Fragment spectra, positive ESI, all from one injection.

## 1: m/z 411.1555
Medium (5-30%): 72.0815 [C4H10N+] 117.0702 [C9H9+] 146.0603 [C9H8NO+] 160.0955 171.0445 [C11H7O2+] 188.0713 [C11H10NO2+] 329.1308 [C21H17N2O2+ (loss of CH6O4)] 347.1388 366.1526 371.2129 375.1341 393.1445 411.1547 [C22H23N2O6+ precursor] | Strong (above 30% of base peak): 91.0551 [C7H7+] 130.0657 [C9H8N+] 132.0812 [C9H10N+] 159.0923 [C10H11N2+] 365.1499
Assignment: C22H23N2O6+; most likely C22H22N2O6 as [M+H]+. No structure assigned. Likely class: Carboxylic acids and derivatives. tR 958 s.
Structure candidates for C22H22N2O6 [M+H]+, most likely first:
O=C(O)C(Cc1c[nH]c2ccccc12)NC(=O)C(Cc1ccccc1)C(O)C(=O)O (in silico) (0.10)
none of these (0.90)

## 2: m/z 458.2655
Weak (below 5%): 102.0555 111.0446 128.0628 130.0736 132.1025 203.1403 229.1433 391.1872 440.2546 | Medium (5-30%): 72.0817 [C4H10N+] 86.0972 [C5H12N+] 129.0705 [C10H9+] 158.0687 228.1388 [C15H18NO+] 257.1377 | Strong (above 30% of base peak): 157.0653 [C11H9O+] 256.1339 [C16H18NO2+]
Assignment: C25H36N3O5+; most likely C25H35N3O5 as [M+H]+. No structure assigned. tR 978 s.

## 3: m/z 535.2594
Weak (below 5%): 63.0552 95.0982 | Medium (5-30%): 93.0708 [C7H9+] 103.0549 [C8H7+] 122.0688 132.0527 137.0598 [C8H9O2+] 231.8840 269.1363 299.0642 325.1088 | Strong (above 30% of base peak): 121.0656 [C8H9O+] 131.0497 [C9H7O+] 268.1340 [C17H18NO2+]
Assignment: Composition C34H35N2O4+; not identified further. tR 942 s.

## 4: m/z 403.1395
Medium (5-30%): 60.0451 81.0703 [C6H9+] 103.0550 [C8H7+] 106.0504 121.0653 [C8H9O+] 149.0601 [C9H9O2+] 177.0549 [C10H9O3+] 179.0709 [C10H11O3+] 181.0497 [C9H9O4+] 211.0918 221.0818 [C12H13O4+ (loss of C9H10O4)] 340.2484 403.1335 | Strong (above 30% of base peak): 154.0632 [C8H10O3+•] 167.0709 [C9H11O3+] 181.0866 [C10H13O3+] 209.0818 [C11H13O4+ (loss of C10H10O4)] 210.0891 [C11H14O4+•]
Assignment: C21H23O8+; most likely C21H22O8 as [M+H]+. No structure assigned. Likely class: Organooxygen compounds. tR 935 s.

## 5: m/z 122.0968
Weak (below 5%): 67.0552 79.0550 95.0612 95.0862 103.0548 111.0560 122.0971 [C8H12N+ precursor] | Medium (5-30%): 81.0707 [C6H9+ (loss of C2H3N)] 106.0738 | Strong (above 30% of base peak): 105.0705 [C8H9+ (loss of NH3)]
Assignment: Composition C8H12N+; not identified further. tR 971 s.

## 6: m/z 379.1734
Medium (5-30%): 67.0551 [C5H7+] 81.0706 [C6H9+] 93.0706 [C7H9+] 95.0497 [C6H7O+] 95.0860 [C7H11+] 105.0705 [C8H9+] 106.0506 107.0859 [C8H11+] 131.0857 [C10H11+] 273.1855 291.1951 [C16H28NaO3+ (loss of C2O4)] 334.2373 361.2360 362.2333 | Strong (above 30% of base peak): 90.0557 109.0654 [C7H9O+] 245.0645 [C8H14NaO7+ (loss of C10H14)] 379.1743 [C18H28NaO7+ precursor]
Assignment: C18H28NaO7+; most likely C18H28O7 as [M+Na]+. No structure assigned. tR 948 s.

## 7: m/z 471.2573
Weak (below 5%): 79.0551 [C6H7+] 84.0608 86.0277 131.0497 [C9H7O+] 185.0429 [C6H10NaO5+] 203.0539 [C6H12NaO6+] 252.9089 310.2073 383.9505 456.4846 | Medium (5-30%): 309.2043 [C16H30NaO4+ (loss of C6H10O5)] | Strong (above 30% of base peak): 471.2582 [C22H40NaO9+ precursor]
Assignment: C22H40NaO9+; most likely C22H40O9 as [M+Na]+. No structure assigned. tR 951 s.

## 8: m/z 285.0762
Weak (below 5%): 71.0500 [C4H7O+] 95.0863 197.0591 | Medium (5-30%): 144.0813 196.0527 [C13H8O2+•] 213.0551 [C13H9O3+ (loss of C3H4O2)] 214.0630 [C13H10O3+•] 224.0473 [C14H8O3+•] 225.0540 227.0341 [C13H7O4+ (loss of C3H6O)] 241.0501 [C14H9O4+ (loss of C2H4O)] 243.0613 252.0430 [C15H8O4+•] 257.0814 [C15H13O4+ (loss of CO)] 269.0446 270.0524 | Strong (above 30% of base peak): 242.0578 [C14H10O4+•] 285.0766 [C16H13O5+ precursor]
Assignment: C16H13O5+; most likely C16H12O5 as [M+H]+. No structure assigned. tR 985 s.

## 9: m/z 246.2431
Weak (below 5%): 57.0706 [C4H9+ (loss of C10H23NO2)] 102.0918 [C5H12NO+ (loss of C9H20O)] 121.1014 [C9H13+ (loss of C5H19NO2)] 127.0393 131.0859 145.1013 147.1172 | Medium (5-30%): 70.0658 [C4H8N+ (loss of C10H24O2)] 81.0704 [C6H9+ (loss of C8H23NO2)] 88.0763 [C4H10NO+ (loss of C10H22O)] 91.0548 93.0704 [C7H9+ (loss of C7H23NO2)] 95.0861 [C7H11+ (loss of C7H21NO2)] 105.0703 106.0870 [C4H12NO2+ (loss of C10H20)] 119.0859 228.2328 [C14H30NO+ (loss of H2O)] | Strong (above 30% of base peak): 246.2435 [C14H32NO2+ precursor]
Assignment: Ion formula probably C14H32NO2+. tR 951 s.
Structure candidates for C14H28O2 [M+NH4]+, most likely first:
Myristic acid, CCCCCCCCCCCCCC(=O)O (0.30)
none of these (0.70)

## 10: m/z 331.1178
Weak (below 5%): 255.0653 284.0694 [C16H12O5+•] | Medium (5-30%): 98.9848 183.0806 [C13H11O+ (loss of C5H8O5)] 197.0600 [C13H9O2+ (loss of C5H10O4)] 211.0761 [C14H11O2+ (loss of C4H8O4)] 225.0550 [C14H9O3+ (loss of C4H10O3)] 239.0714 [C15H11O3+ (loss of C3H8O3)] 241.0505 [C14H9O4+ (loss of C4H10O2)] 256.0735 [C15H12O4+•] 257.0811 271.0973 [C16H15O4+ (loss of C2H4O2)] 273.0765 [C15H13O5+ (loss of C3H6O)] 289.1070 303.1234 [C17H19O5+ (loss of CO)] 317.1031 [C17H17O6+ (loss of CH2)] | Strong (above 30% of base peak): 285.0764 [C16H13O5+ (loss of C2H6O)] 331.1180 [C18H19O6+ precursor]
Assignment: Composition C18H19O6+; not identified further. tR 955 s.

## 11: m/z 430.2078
Medium (5-30%): 69.0343 [C4H5O+] 72.0813 73.0292 [C3H5O2+] 74.0607 81.0342 [C5H5O+] 81.0706 [C6H9+] 87.0082 [C3H3O3+] 99.0447 [C5H7O2+] 108.0446 159.0297 [C6H7O5+] 189.0403 [C7H9O6+] 231.0502 [C9H11O7+ (loss of C11H21NO2)] | Strong (above 30% of base peak): 85.0291 [C4H5O2+] 97.0292 [C5H5O2+] 105.0189 [C3H5O4+] 109.0290 [C6H5O2+] 127.0395 [C6H7O3+] 145.0501 [C6H9O4+]
Assignment: C20H32NO9+; most likely C20H28O9 as [M+NH4]+. No structure assigned. tR 980 s.

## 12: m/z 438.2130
Weak (below 5%): 91.0546 93.0704 [C7H9+] 97.0288 103.0551 105.0702 107.0496 122.0687 135.0808 166.0946 420.2383 | Medium (5-30%): 85.0292 [C4H5O2+] 151.0759 [C9H11O2+] 165.0914 [C10H13O2+] 260.1368 | Strong (above 30% of base peak): 121.0653 [C8H9O+] 259.1336 [C16H19O3+ (loss of C6H13NO5)]
Assignment: C22H32NO8+; most likely C22H28O8 as [M+NH4]+. No structure assigned. Likely class: Stilbenes. tR 940 s.
Structure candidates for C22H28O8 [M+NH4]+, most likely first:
COc1cc(CCc2cccc(OC3OC(CO)C(O)C(O)C3O)c2)cc(OC)c1 (in silico) (0.06)
COc1ccc(CCc2cccc(OC3OC(CO)C(O)C(O)C3O)c2)cc1OC (0.06)
none of these (0.88)

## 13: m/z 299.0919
Medium (5-30%): 89.0605 105.0705 [C8H9+ (loss of C9H6O5)] 130.9395 145.0293 [C9H5O2+ (loss of C8H10O3)] 146.0326 177.0551 [C10H9O3+ (loss of C7H6O2)] 239.0712 [C15H11O3+ (loss of C2H4O2)] 241.0501 [C14H9O4+ (loss of C3H6O)] 253.0494 283.1768 | Strong (above 30% of base peak): 178.0583 213.0550 [C13H9O3+ (loss of C4H6O2)] 214.0629 [C13H10O3+•] 242.0574 256.0737 [C15H12O4+•] 257.0797 271.0973 [C16H15O4+ (loss of CO)] 285.0769 [C16H13O5+ (loss of CH2)]
Assignment: Composition C17H15O5+; not identified further. tR 979 s.

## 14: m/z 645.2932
Medium (5-30%): 136.0760 [C8H10NO+] 138.0919 [C8H12NO+] 148.0758 [C9H10NO+] 166.0865 [C9H12NO2+] 279.1136 [C17H15N2O2+] 285.1238 [C16H17N2O3+] 309.1233 325.1207 [C18H17N2O4+] 327.1339 448.1887 [C25H26N3O5+ (loss of C10H15NO3)] 449.1949 [C22H29N2O8+ (loss of C13H12N2)] 490.1958 522.2216 | Strong (above 30% of base peak): 297.1243 [C17H17N2O3+] 337.1205 [C19H17N2O4+] 613.2677 [C34H37N4O7+ (loss of CH4O)] 614.2708 645.2949 [C35H41N4O8+ precursor]
Assignment: C35H41N4O8+; most likely C35H40N4O8 as [M+H]+. No structure assigned. Likely class: Tetrapyrroles and derivatives. tR 975 s.
Structure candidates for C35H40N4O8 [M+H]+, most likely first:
C=CC1=C(C)C(Cc2[nH]c(C3c4[nH]c(Cc5[nH]c(C=O)c(C)c5CCO)c(C)c4C(=O)C3C(=O)OC)c(CCC(=O)O)c2C)NC1=O (0.30)
none of these (0.70)

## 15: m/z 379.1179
Medium (5-30%): 241.0864 [C15H13O3+ (loss of C7H6O3)] 243.0984 245.0956 273.0911 300.0792 301.0863 302.0926 318.0890 319.0975 [C20H15O4+ (loss of C2H4O2)] 329.0815 333.1131 [C21H17O4+ (loss of CH2O2)] 336.0996 343.0968 352.1274 361.1075 | Strong (above 30% of base peak): 242.0943 [C15H14O3+•] 351.1237 [C21H19O5+ (loss of CO)] 379.1178 [C22H19O6+ precursor]
Assignment: C22H19O6+; most likely C22H18O6 as [M+H]+. No structure assigned. tR 969 s.

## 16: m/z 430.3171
Medium (5-30%): 55.0551 [C4H7+] 67.0550 [C5H7+] 69.0706 [C5H9+] 74.0608 [C3H8NO+] 79.0550 [C6H7+] 81.0707 [C6H9+] 93.0705 [C7H9+] 95.0860 [C7H11+] 107.0861 [C8H11+] 120.0659 [C4H10NO3+] 348.2903 376.2852 395.3016 412.3062 430.3190 [C23H44NO6+ precursor] | Strong (above 30% of base peak): 72.0816 [C4H10N+] 118.0868 [C5H12NO2+] 394.2983 [C23H40NO4+ (loss of 2 H2O)]
Assignment: C23H44NO6+; most likely C23H43NO6 as [M+H]+. No structure assigned. Likely class: Carboxylic acids and derivatives. tR 961 s.

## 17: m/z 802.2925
Weak (below 5%): 81.0342 85.0292 97.0292 108.0528 118.1103 127.0391 186.1700 189.8882 317.8004 541.0912 | Medium (5-30%): 103.0548 [C8H7+] 107.0497 [C7H7O+] 132.0531 149.0598 [C9H9O2+] 275.0924 [C15H15O5+] 294.1055 | Strong (above 30% of base peak): 131.0496 [C9H7O+] 293.1024
Assignment: C39H48NO17+; most likely C39H44O17 as [M+NH4]+. No structure assigned. Likely class: Organooxygen compounds. tR 942 s.

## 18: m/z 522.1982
Medium (5-30%): 85.0291 [C4H5O2+] 97.0290 [C5H5O2+] 106.0503 [C3H8NO3+] 107.0858 [C8H11+] 119.0338 [C4H7O4+] 120.0243 211.0769 [C14H11O2+] 244.1056 513.1108 | Strong (above 30% of base peak): 243.1019 [C15H15O3+]
Assignment: Composition C25H32NO11+; not identified further. tR 962 s.

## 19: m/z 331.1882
Weak (below 5%): 60.0452 69.0704 [C5H9+] 79.0549 [C6H7+] 83.0857 [C6H11+] 91.0547 [C7H7+] 93.0703 [C7H9+] 109.1018 [C8H13+] 121.1014 [C9H13+] 122.0688 278.2196 | Medium (5-30%): 67.0549 [C5H7+] 81.0705 [C6H9+] 95.0864 [C7H11+] 98.9848 107.0496 [C7H7O+] 277.2169 295.2265 | Strong (above 30% of base peak): 331.1887 [C18H28NaO4+ precursor]
Assignment: Composition C18H28NaO4+; not identified further. Another ion of the same compound would help confirm this. tR 975 s.

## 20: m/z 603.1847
Weak (below 5%): 147.8076 150.0118 189.0523 [C9H10NaO3+] 192.2180 201.0529 [C10H10NaO3+] 338.1587 375.0853 [C20H16NaO6+] 377.1023 [C20H18NaO6+] 378.1084 [C20H19NaO6+•] 409.1258 | Medium (5-30%): 393.0962 [C20H18NaO7+] 408.1190 [C21H21NaO7+•] | Strong (above 30% of base peak): 603.1862 [C31H32NaO11+ precursor]
Assignment: C31H32NaO11+; most likely C31H32O11 as [M+Na]+. No structure assigned. Likely class: 2-arylbenzofuran flavonoids. tR 933 s.
Structure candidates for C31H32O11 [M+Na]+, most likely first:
COc1cc(C(=O)C(CO)Oc2c(OC)cc(C3Oc4c(OC)cc(C=CC=O)cc4C3CO)cc2OC)ccc1O (in silico) (0.16)
none of these (0.84)

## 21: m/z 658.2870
Medium (5-30%): 103.0548 [C8H7+] 152.0429 163.0759 [C10H11O2+] 165.0548 [C9H9O3+] 167.0705 [C9H11O3+] 192.0747 208.0735 [C11H12O4+•] 263.0934 [C14H15O5+] 388.1488 613.2250 614.2289 | Strong (above 30% of base peak): 131.0498 [C9H7O+] 137.0602 [C8H9O2+] 151.0395 [C8H7O3+] 181.0501 [C9H9O4+] 191.0709 [C11H11O3+] 225.0765 [C11H13O5+] 387.1447 [C21H23O7+]
Assignment: C34H44NO12+; most likely C34H40O12 as [M+NH4]+. No structure assigned. Likely class: Furanoid lignans. tR 936 s.

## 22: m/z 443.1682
Weak (below 5%): 60.0534 73.0292 [C3H5O2+] 81.0705 [C6H9+] 84.0451 84.8840 90.0556 93.0704 [C7H9+] 117.0917 [C6H13O2+] 118.0949 131.0498 [C9H7O+] 147.9062 153.1980 175.1343 [C9H19O3+] 176.1365 380.2451 | Medium (5-30%): 59.0501 [C3H7O+] 426.3178 | Strong (above 30% of base peak): 443.1693 [C22H28NaO8+ precursor]
Assignment: C22H28NaO8+; most likely C22H28O8 as [M+Na]+. No structure assigned. Likely class: Stilbenes. Another ion of the same compound would help confirm this. tR 941 s.

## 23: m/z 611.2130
Medium (5-30%): 103.0548 [C8H7+] 107.0497 [C7H7O+] 117.0705 [C9H9+] 131.0495 [C9H7O+] 145.0652 [C10H9O+] 165.0555 [C9H9O3+] 191.0708 [C11H11O3+] 205.0870 [C12H13O3+] 219.0661 [C12H11O4+] 233.0813 [C13H13O4+] 385.1298 [C21H21O7+] 415.1390 416.1445 | Strong (above 30% of base peak): 151.0395 [C8H7O3+] 167.0708 [C9H11O3+] 173.0602 [C11H9O2+] 181.0500 [C9H9O4+] 611.2137 [C32H35O12+ precursor]
Assignment: Composition C32H35O12+; not identified further. Likely class: Furanoid lignans. tR 960 s.

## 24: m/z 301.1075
Medium (5-30%): 181.0653 [C13H9O+ (loss of C4H8O4)] 198.0679 [C13H10O2+•] 199.0751 213.0917 [C14H13O2+ (loss of C3H4O3)] 215.0710 [C13H11O3+ (loss of C4H6O2)] 226.0628 [C14H10O3+•] 227.0708 [C14H11O3+ (loss of C3H6O2)] 242.0923 243.0658 [C14H11O4+ (loss of C3H6O)] 254.0579 [C15H10O4+•] 258.0892 [C15H14O4+•] 272.0684 [C15H12O5+•] 286.0841 [C16H14O5+•] | Strong (above 30% of base peak): 241.0865 [C15H13O3+ (loss of C2H4O2)] 255.0658 [C15H11O4+ (loss of C2H6O)] 269.0816 [C16H13O4+ (loss of CH4O)] 287.0918 301.1079 [C17H17O5+ precursor]
Assignment: Composition C17H17O5+; not identified further. tR 950 s.

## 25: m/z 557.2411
Weak (below 5%): 57.0225 187.1254 327.8828 | Medium (5-30%): 291.1194 | Strong (above 30% of base peak): 290.1160 [C17H17NNaO2+]
Assignment: Composition C34H34N2NaO4+; not identified further. Another ion of the same compound would help confirm this. tR 941 s.

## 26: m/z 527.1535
Weak (below 5%): 141.0161 265.0847 [C15H14NaO3+] 286.0626 365.2655 427.1413 [C23H23O8+ (loss of C2H5NaO3)] 454.0990 497.3145 | Medium (5-30%): 285.0592 [C10H14NaO8+] | Strong (above 30% of base peak): 527.1545 [C25H28NaO11+ precursor]
Assignment: C25H28NaO11+; most likely C25H28O11 as [M+Na]+. No structure assigned. Likely class: Stilbenes. tR 944 s.

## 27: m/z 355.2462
Medium (5-30%): 62.0609 72.0815 81.0705 [C6H9+] 89.0603 93.0704 [C7H9+] 95.0861 [C7H11+] 119.0862 [C9H11+] 121.0651 [C8H9O+] 137.0602 [C8H9O2+] 145.0286 177.0556 283.1755 311.1686 320.2233 338.2707 | Strong (above 30% of base peak): 73.0293 [C3H5O2+] 338.2326 355.2455 [C18H36NaO5+ precursor]
Assignment: C18H36NaO5+; most likely C18H36O5 as [M+Na]+. No structure assigned. Likely class: Fatty Acyls. Another ion of the same compound would help confirm this. tR 945 s.

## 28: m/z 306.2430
Weak (below 5%): 67.0550 71.0863 [C5H11+] 79.0549 93.0703 [C7H9+] 95.0861 [C7H11+] 107.0501 107.0860 [C8H11+ (loss of C11H21NO2)] 109.0651 [C7H9O+ (loss of C12H23NO)] 135.0806 [C9H11O+ (loss of C10H21NO)] | Medium (5-30%): 81.0705 [C6H9+] 88.0763 [C4H10NO+] 121.0650 [C8H9O+ (loss of C11H23NO)] 203.1435 [C14H19O+ (loss of C5H13NO)] 220.1783 271.1696 289.1810 306.2435 [C19H32NO2+ precursor] | Strong (above 30% of base peak): 219.1751 [C15H23O+ (loss of C4H9NO)]
Assignment: Ion formula probably C19H32NO2+. tR 974 s.

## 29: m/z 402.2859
Medium (5-30%): 67.0551 [C5H7+] 81.0705 [C6H9+] 88.0398 [C3H6NO2+] 93.0706 [C7H9+] 95.0863 [C7H11+] 154.0626 [C8H10O3+•] 177.0553 [C10H9O3+] 179.0710 [C10H11O3+] 181.0499 [C9H9O4+] 340.2482 366.2645 384.2736 | Strong (above 30% of base peak): 60.0453 [C2H6NO+] 106.0505 [C3H8NO3+] 167.0706 [C9H11O3+] 181.0861 [C10H13O3+] 209.0818 [C11H13O4+ (loss of C10H27NO2)] 210.0891 [C11H14O4+•]
Assignment: C21H40NO6+; most likely C21H39NO6 as [M+H]+. No structure assigned. tR 937 s.

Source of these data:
Organism or sample type: Cyrtopodium glutiniferum
MS platform: Q Exactive Plus
Study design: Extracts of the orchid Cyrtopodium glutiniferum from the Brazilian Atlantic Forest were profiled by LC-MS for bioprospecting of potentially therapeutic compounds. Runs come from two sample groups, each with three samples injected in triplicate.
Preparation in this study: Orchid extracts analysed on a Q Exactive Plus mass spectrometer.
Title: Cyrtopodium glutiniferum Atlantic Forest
